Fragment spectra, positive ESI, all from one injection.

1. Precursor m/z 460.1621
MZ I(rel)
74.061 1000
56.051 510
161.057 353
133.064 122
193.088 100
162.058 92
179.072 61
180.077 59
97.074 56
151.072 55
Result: Unknown. It comes off at 10.4 min.

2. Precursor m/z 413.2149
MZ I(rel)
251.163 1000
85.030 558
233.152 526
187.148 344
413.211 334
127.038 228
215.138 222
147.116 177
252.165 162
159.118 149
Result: Likely formula C21H32O8 ([M+H]+, ion C21H33O8+). Estimated probability 0.97. It comes off at 10.5 min.
Peak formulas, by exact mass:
  413.211 C21H33O8+ precursor
  251.163 C15H23O3+ (loss of C6H10O5)
  233.152 C15H21O2+ (loss of C6H12O6)
  187.148 C14H19+
  147.116 C11H15+
  127.038 C6H7O3+

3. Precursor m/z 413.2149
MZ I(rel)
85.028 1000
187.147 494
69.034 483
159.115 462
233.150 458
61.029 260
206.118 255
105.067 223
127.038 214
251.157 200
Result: Likely formula C21H32O8 ([M+H]+, ion C21H33O8+). Estimated probability 0.94. It comes off at 10.5 min.
Peak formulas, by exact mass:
  187.147 C14H19+
  159.115 C12H15+
  127.038 C6H7O3+
  85.028 C4H5O2+
  69.034 C4H5O+
  61.029 C2H5O2+

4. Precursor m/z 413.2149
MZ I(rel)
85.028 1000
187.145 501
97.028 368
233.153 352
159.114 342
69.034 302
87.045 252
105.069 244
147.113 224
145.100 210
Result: Likely formula C21H32O8 ([M+H]+, ion C21H33O8+). Estimated probability 0.96. It comes off at 10.5 min.
Peak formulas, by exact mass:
  233.153 C15H21O2+ (loss of C6H12O6)
  145.100 C11H13+
  105.069 C8H9+
  97.028 C5H5O2+
  85.028 C4H5O2+
  69.034 C4H5O+

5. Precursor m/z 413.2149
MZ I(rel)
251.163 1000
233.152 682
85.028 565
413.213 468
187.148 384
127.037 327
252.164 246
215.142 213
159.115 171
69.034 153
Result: Likely formula C21H32O8 ([M+H]+, ion C21H33O8+). Estimated probability 0.98. It comes off at 10.5 min.
Peak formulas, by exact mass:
  413.213 C21H33O8+ precursor
  251.163 C15H23O3+ (loss of C6H10O5)
  233.152 C15H21O2+ (loss of C6H12O6)
  215.142 C15H19O+ (loss of C6H14O7)
  187.148 C14H19+
  159.115 C12H15+
  85.028 C4H5O2+
  69.034 C4H5O+

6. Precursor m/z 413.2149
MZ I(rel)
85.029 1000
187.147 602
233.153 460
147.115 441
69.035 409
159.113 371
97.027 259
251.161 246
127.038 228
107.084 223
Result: Likely formula C21H32O8 ([M+H]+, ion C21H33O8+). Estimated probability 0.97. It comes off at 10.5 min.
Peak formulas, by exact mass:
  251.161 C15H23O3+ (loss of C6H10O5)
  233.153 C15H21O2+ (loss of C6H12O6)
  187.147 C14H19+
  127.038 C6H7O3+
  107.084 C8H11+
  97.027 C5H5O2+
  85.029 C4H5O2+

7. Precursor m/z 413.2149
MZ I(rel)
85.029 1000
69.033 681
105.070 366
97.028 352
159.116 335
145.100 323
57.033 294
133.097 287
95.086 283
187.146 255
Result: Likely formula C21H32O8 ([M+H]+, ion C21H33O8+). Estimated probability 0.96. It comes off at 10.5 min.
Peak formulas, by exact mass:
  187.146 C14H19+
  159.116 C12H15+
  145.100 C11H13+
  105.070 C8H9+
  97.028 C5H5O2+
  95.086 C7H11+
  85.029 C4H5O2+
  69.033 C4H5O+
  57.033 C3H5O+

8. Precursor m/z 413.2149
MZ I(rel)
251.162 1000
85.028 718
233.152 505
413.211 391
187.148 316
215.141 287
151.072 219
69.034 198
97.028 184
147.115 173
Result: Likely formula C21H32O8 ([M+H]+, ion C21H33O8+). Estimated probability 0.98. It comes off at 10.5 min.
Peak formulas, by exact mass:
  413.211 C21H33O8+ precursor
  251.162 C15H23O3+ (loss of C6H10O5)
  233.152 C15H21O2+ (loss of C6H12O6)
  215.141 C15H19O+ (loss of C6H14O7)
  187.148 C14H19+
  147.115 C11H15+
  97.028 C5H5O2+
  85.028 C4H5O2+
  69.034 C4H5O+

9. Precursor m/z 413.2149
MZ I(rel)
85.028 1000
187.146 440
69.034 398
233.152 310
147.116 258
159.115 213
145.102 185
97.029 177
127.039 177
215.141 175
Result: Likely formula C21H32O8 ([M+H]+, ion C21H33O8+). Estimated probability 0.97. It comes off at 10.6 min.
Peak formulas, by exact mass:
  233.152 C15H21O2+ (loss of C6H12O6)
  215.141 C15H19O+ (loss of C6H14O7)
  187.146 C14H19+
  147.116 C11H15+
  127.039 C6H7O3+
  97.029 C5H5O2+
  85.028 C4H5O2+
  69.034 C4H5O+

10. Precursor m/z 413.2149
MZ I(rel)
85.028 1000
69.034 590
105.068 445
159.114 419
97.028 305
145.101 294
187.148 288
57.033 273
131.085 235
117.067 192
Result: Likely formula C21H32O8 ([M+H]+, ion C21H33O8+). Estimated probability 0.97. It comes off at 10.6 min.
Peak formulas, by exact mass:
  187.148 C14H19+
  145.101 C11H13+
  131.085 C10H11+
  105.068 C8H9+
  97.028 C5H5O2+
  85.028 C4H5O2+
  69.034 C4H5O+
  57.033 C3H5O+

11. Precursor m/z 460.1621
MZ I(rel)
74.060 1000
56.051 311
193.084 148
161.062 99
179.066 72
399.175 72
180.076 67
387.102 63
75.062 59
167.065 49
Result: Unassigned. It comes off at 10.6 min.

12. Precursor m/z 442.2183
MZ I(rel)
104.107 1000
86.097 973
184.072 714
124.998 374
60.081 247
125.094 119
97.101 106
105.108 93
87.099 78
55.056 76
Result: Likely formula C18H36NO9P ([M+H]+, ion C18H37NO9P+). Likely class: Glycerophospholipids. Estimated probability 0.93. It comes off at 10.8 min.
Peak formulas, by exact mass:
  184.072 C5H15NO4P+
  104.107 C5H14NO+
  97.101 C7H13+
  86.097 C5H12N+
  60.081 C3H10N+

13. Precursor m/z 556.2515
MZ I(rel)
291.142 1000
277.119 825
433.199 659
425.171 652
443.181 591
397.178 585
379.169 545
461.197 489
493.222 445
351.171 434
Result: No confident match or formula. It comes off at 11.2 min.

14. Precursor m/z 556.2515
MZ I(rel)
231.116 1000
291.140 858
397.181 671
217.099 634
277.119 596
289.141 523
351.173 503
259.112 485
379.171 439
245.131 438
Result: Not annotated. It comes off at 11.3 min.

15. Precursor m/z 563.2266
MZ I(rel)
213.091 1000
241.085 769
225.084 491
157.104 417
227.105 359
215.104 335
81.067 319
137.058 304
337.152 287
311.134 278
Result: No confident match or formula. It comes off at 11.4 min.

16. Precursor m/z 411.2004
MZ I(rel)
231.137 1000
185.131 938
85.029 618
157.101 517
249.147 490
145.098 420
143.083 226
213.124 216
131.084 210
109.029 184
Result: Likely formula C21H30O8 ([M+H]+, ion C21H31O8+). Likely class: Prenol lipids. Estimated probability 0.94. It comes off at 11.9 min.
Peak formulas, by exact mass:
  249.147 C15H21O3+ (loss of C6H10O5)
  231.137 C15H19O2+ (loss of C6H12O6)
  185.131 C14H17+
  157.101 C12H13+
  131.084 C10H11+
  109.029 C6H5O2+
  85.029 C4H5O2+

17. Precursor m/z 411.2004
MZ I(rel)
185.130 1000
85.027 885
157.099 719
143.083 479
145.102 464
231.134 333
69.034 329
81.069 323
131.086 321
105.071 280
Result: Likely formula C21H30O8 ([M+H]+, ion C21H31O8+). Estimated probability 0.95. It comes off at 11.9 min.
Peak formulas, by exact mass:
  185.130 C14H17+
  157.099 C12H13+
  145.102 C11H13+
  131.086 C10H11+
  85.027 C4H5O2+
  81.069 C6H9+
  69.034 C4H5O+

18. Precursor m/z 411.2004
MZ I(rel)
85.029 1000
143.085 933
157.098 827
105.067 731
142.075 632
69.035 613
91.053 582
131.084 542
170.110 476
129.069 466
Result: Likely formula C21H30O8 ([M+H]+, ion C21H31O8+). Estimated probability 0.95. It comes off at 11.9 min.
Peak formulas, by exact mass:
  143.085 C11H11+
  131.084 C10H11+
  129.069 C10H9+
  91.053 C7H7+
  85.029 C4H5O2+

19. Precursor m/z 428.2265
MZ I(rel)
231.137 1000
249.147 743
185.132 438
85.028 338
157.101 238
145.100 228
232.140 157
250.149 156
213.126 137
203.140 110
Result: Ion formula C21H34NO8+; adduct and structure open. Likely class: Prenol lipids. Estimated probability 0.96. It comes off at 11.9 min.
Peak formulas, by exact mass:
  249.147 C15H21O3+ (loss of C6H13NO5)
  231.137 C15H19O2+ (loss of C6H15NO6)
  213.126 C15H17O+
  203.140 C14H19O+
  185.132 C14H17+
  157.101 C12H13+
  145.100 C11H13+
  85.028 C4H5O2+

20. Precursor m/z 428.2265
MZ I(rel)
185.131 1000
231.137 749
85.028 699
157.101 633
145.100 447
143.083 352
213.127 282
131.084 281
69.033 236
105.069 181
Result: Ion formula C21H34NO8+; adduct and structure open. Likely class: Prenol lipids. Estimated probability 1.00. It comes off at 11.9 min.
Peak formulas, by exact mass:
  231.137 C15H19O2+ (loss of C6H15NO6)
  213.127 C15H17O+
  185.131 C14H17+
  157.101 C12H13+
  145.100 C11H13+
  131.084 C10H11+
  105.069 C8H9+
  85.028 C4H5O2+
  69.033 C4H5O+

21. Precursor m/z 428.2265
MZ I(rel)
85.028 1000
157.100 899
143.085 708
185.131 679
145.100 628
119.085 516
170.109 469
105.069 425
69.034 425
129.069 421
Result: Likely formula C21H30O8 ([M+NH4]+, ion C21H34NO8+). Likely class: Prenol lipids. Estimated probability 0.98. It comes off at 11.9 min.
Peak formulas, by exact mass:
  185.131 C14H17+
  170.109 C13H14+•
  157.100 C12H13+
  145.100 C11H13+
  143.085 C11H11+
  129.069 C10H9+
  119.085 C9H11+
  105.069 C8H9+
  85.028 C4H5O2+
  69.034 C4H5O+

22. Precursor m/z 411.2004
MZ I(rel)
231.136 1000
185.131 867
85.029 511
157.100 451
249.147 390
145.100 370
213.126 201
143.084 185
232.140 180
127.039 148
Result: Likely formula C21H30O8 ([M+H]+, ion C21H31O8+). Likely class: Prenol lipids. Estimated probability 0.96. It comes off at 11.9 min.
Peak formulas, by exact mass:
  249.147 C15H21O3+ (loss of C6H10O5)
  231.136 C15H19O2+ (loss of C6H12O6)
  213.126 C15H17O+ (loss of C6H14O7)
  185.131 C14H17+
  157.100 C12H13+
  145.100 C11H13+
  143.084 C11H11+
  127.039 C6H7O3+
  85.029 C4H5O2+

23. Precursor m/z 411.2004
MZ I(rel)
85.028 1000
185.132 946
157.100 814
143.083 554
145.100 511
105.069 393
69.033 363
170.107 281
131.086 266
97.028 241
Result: Likely formula C21H30O8 ([M+H]+, ion C21H31O8+). Estimated probability 0.96. It comes off at 11.9 min.
Peak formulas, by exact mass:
  185.132 C14H17+
  170.107 C13H14+•
  157.100 C12H13+
  145.100 C11H13+
  131.086 C10H11+
  105.069 C8H9+
  97.028 C5H5O2+
  85.028 C4H5O2+
  69.033 C4H5O+

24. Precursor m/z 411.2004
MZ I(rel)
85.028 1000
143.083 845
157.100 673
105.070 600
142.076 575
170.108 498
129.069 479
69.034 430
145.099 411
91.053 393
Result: Likely formula C21H30O8 ([M+H]+, ion C21H31O8+). Estimated probability 0.96. It comes off at 11.9 min.
Peak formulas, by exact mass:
  170.108 C13H14+•
  157.100 C12H13+
  145.099 C11H13+
  142.076 C11H10+•
  129.069 C10H9+
  105.070 C8H9+
  91.053 C7H7+
  85.028 C4H5O2+
  69.034 C4H5O+

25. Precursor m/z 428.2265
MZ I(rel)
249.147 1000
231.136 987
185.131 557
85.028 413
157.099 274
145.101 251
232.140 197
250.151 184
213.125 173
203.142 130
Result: Ion formula C21H34NO8+; adduct and structure open. Likely class: Prenol lipids. Estimated probability 0.96. It comes off at 11.9 min.
Peak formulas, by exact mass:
  249.147 C15H21O3+ (loss of C6H13NO5)
  231.136 C15H19O2+ (loss of C6H15NO6)
  213.125 C15H17O+
  203.142 C14H19O+
  185.131 C14H17+
  145.101 C11H13+
  85.028 C4H5O2+

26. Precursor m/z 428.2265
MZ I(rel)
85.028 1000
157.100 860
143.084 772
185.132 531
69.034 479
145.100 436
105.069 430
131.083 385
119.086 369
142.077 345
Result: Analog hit: a known compound | C=C1C(=O)OC2CC(C)=C(C(C)CCCOC3OC(CO)C(O)C(O)C3O)C(O)C12 | [M+NH4]+ | delta -18.0106 | -H2O. (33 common, 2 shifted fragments) Ion formula C21H34NO8+. The link is tentative. It comes off at 12.0 min.
Peak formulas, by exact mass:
  185.132 C14H17+
  157.100 C12H13+
  145.100 C11H13+
  143.084 C11H11+
  142.077 C11H10+•
  119.086 C9H11+
  105.069 C8H9+
  85.028 C4H5O2+
  69.034 C4H5O+

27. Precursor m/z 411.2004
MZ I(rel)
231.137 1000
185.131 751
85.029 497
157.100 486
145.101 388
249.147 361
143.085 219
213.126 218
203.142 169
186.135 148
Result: Level 3: related to the [M+H]+ ion of Crepidiaside B, CC1=C2C(=O)C=C(COC3OC(CO)C(O)C(O)C3O)C2C2OC(=O)C(C)C2CC1, with +H2 -O (-13.9793 Da). 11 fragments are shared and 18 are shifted. That gives C21H30O8 ([M+H]+). The formula is firmer than the structure. It comes off at 12.0 min.
Peak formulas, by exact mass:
  249.147 C15H21O3+ (loss of C6H10O5)
  231.137 C15H19O2+ (loss of C6H12O6)
  213.126 C15H17O+ (loss of C6H14O7)
  203.142 C14H19O+
  185.131 C14H17+
  157.100 C12H13+
  145.101 C11H13+
  143.085 C11H11+
  85.029 C4H5O2+

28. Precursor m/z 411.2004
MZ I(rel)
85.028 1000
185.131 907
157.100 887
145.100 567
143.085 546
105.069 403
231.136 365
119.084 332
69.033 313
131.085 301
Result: Likely formula C21H30O8 ([M+H]+, ion C21H31O8+). Estimated probability 0.96. It comes off at 12.0 min.
Peak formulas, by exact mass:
  231.136 C15H19O2+ (loss of C6H12O6)
  185.131 C14H17+
  157.100 C12H13+
  145.100 C11H13+
  143.085 C11H11+
  131.085 C10H11+
  119.084 C9H11+
  105.069 C8H9+
  85.028 C4H5O2+
  69.033 C4H5O+

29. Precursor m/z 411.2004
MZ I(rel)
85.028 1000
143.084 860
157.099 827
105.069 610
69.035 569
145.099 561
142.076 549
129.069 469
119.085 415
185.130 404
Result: Likely formula C21H30O8 ([M+H]+, ion C21H31O8+). Estimated probability 0.96. It comes off at 12.0 min.
Peak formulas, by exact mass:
  185.130 C14H17+
  157.099 C12H13+
  143.084 C11H11+
  142.076 C11H10+•
  129.069 C10H9+
  119.085 C9H11+
  105.069 C8H9+
  85.028 C4H5O2+

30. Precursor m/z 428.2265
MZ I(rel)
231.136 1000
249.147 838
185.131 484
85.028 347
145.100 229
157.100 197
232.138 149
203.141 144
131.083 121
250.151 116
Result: Ion formula C21H34NO8+; adduct and structure open. Likely class: Prenol lipids. Estimated probability 0.96. It comes off at 12.0 min.
Peak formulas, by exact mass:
  249.147 C15H21O3+ (loss of C6H13NO5)
  231.136 C15H19O2+ (loss of C6H15NO6)
  203.141 C14H19O+
  185.131 C14H17+
  157.100 C12H13+
  145.100 C11H13+
  85.028 C4H5O2+

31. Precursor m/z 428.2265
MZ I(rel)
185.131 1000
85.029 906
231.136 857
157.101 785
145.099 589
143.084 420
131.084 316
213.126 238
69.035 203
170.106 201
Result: Level 3: related to the [M+NH4]+ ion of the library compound, C=CC1(C)CC(O)C2C(C)C(=O)OC2C1C(C)=COC1OC(CO)C(O)C(O)C1O, with -H2O (-18.0106 Da). 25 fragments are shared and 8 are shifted. That gives C21H34NO8+. The scaffold is a hypothesis. It comes off at 12.0 min.
Peak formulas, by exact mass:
  231.136 C15H19O2+ (loss of C6H15NO6)
  213.126 C15H17O+
  185.131 C14H17+
  157.101 C12H13+
  145.099 C11H13+
  143.084 C11H11+
  131.084 C10H11+
  85.029 C4H5O2+

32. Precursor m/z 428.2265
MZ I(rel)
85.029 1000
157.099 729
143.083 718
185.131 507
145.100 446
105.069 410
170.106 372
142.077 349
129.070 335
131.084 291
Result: Likely formula C21H30O8 ([M+NH4]+, ion C21H34NO8+). Likely class: Prenol lipids. Estimated probability 0.99. It comes off at 12.0 min.
Peak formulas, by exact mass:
  185.131 C14H17+
  157.099 C12H13+
  145.100 C11H13+
  142.077 C11H10+•
  131.084 C10H11+
  129.070 C10H9+
  105.069 C8H9+
  85.029 C4H5O2+

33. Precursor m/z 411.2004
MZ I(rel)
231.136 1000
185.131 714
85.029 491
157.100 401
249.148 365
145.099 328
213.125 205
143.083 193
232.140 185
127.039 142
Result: Likely formula C21H30O8 ([M+H]+, ion C21H31O8+). Likely class: Prenol lipids. Estimated probability 0.95. It comes off at 12.1 min.
Peak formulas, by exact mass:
  249.148 C15H21O3+ (loss of C6H10O5)
  231.136 C15H19O2+ (loss of C6H12O6)
  213.125 C15H17O+ (loss of C6H14O7)
  185.131 C14H17+
  157.100 C12H13+
  145.099 C11H13+
  127.039 C6H7O3+
  85.029 C4H5O2+

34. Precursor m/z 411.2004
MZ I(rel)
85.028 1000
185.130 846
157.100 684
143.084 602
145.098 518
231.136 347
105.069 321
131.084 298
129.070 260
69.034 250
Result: Likely formula C21H30O8 ([M+H]+, ion C21H31O8+). Estimated probability 0.95. It comes off at 12.1 min.
Peak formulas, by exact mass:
  231.136 C15H19O2+ (loss of C6H12O6)
  185.130 C14H17+
  157.100 C12H13+
  143.084 C11H11+
  131.084 C10H11+
  129.070 C10H9+
  105.069 C8H9+
  85.028 C4H5O2+
  69.034 C4H5O+

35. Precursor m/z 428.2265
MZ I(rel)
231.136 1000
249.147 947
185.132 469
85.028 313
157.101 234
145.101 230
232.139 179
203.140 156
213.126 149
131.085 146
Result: Ion formula C21H34NO8+; adduct and structure open. Likely class: Prenol lipids. Estimated probability 0.96. It comes off at 12.1 min.
Peak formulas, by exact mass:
  249.147 C15H21O3+ (loss of C6H13NO5)
  231.136 C15H19O2+ (loss of C6H15NO6)
  213.126 C15H17O+
  185.132 C14H17+
  157.101 C12H13+
  145.101 C11H13+
  131.085 C10H11+
  85.028 C4H5O2+

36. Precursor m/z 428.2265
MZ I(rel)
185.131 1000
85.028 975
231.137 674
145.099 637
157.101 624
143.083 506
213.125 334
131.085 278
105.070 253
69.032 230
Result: Ion formula C21H34NO8+; adduct and structure open. Likely class: Prenol lipids. Estimated probability 1.00. It comes off at 12.1 min.
Peak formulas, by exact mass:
  231.137 C15H19O2+ (loss of C6H15NO6)
  213.125 C15H17O+
  185.131 C14H17+
  157.101 C12H13+
  131.085 C10H11+
  105.070 C8H9+
  85.028 C4H5O2+
  69.032 C4H5O+

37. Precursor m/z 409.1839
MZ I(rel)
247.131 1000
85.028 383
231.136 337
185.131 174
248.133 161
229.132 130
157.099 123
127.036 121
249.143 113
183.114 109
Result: Likely formula C21H28O8 ([M+H]+, ion C21H29O8+). Estimated probability 0.92. It comes off at 12.2 min.
Peak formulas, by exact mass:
  247.131 C15H19O3+ (loss of C6H10O5)
  231.136 C15H19O2+ (loss of C6H10O6)
  185.131 C14H17+
  157.099 C12H13+
  85.028 C4H5O2+

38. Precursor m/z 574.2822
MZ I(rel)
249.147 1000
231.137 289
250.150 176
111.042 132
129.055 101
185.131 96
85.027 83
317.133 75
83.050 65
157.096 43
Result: Likely formula C27H40O12 ([M+NH4]+, ion C27H44NO12+). Likely class: Prenol lipids. Estimated probability 0.97. It comes off at 12.4 min.
Peak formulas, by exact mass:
  249.147 C15H21O3+
  231.137 C15H19O2+
  185.131 C14H17+
  129.055 C6H9O3+
  111.042 C6H7O2+
  85.027 C4H5O2+

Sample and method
Source: Sarcandra hainanensis
Acquired on: 6520B Q-TOF LC/MS
Material: plant extract
Study: UPLC-MS/MS data of Sarcandra hainanensis extract
MassIVE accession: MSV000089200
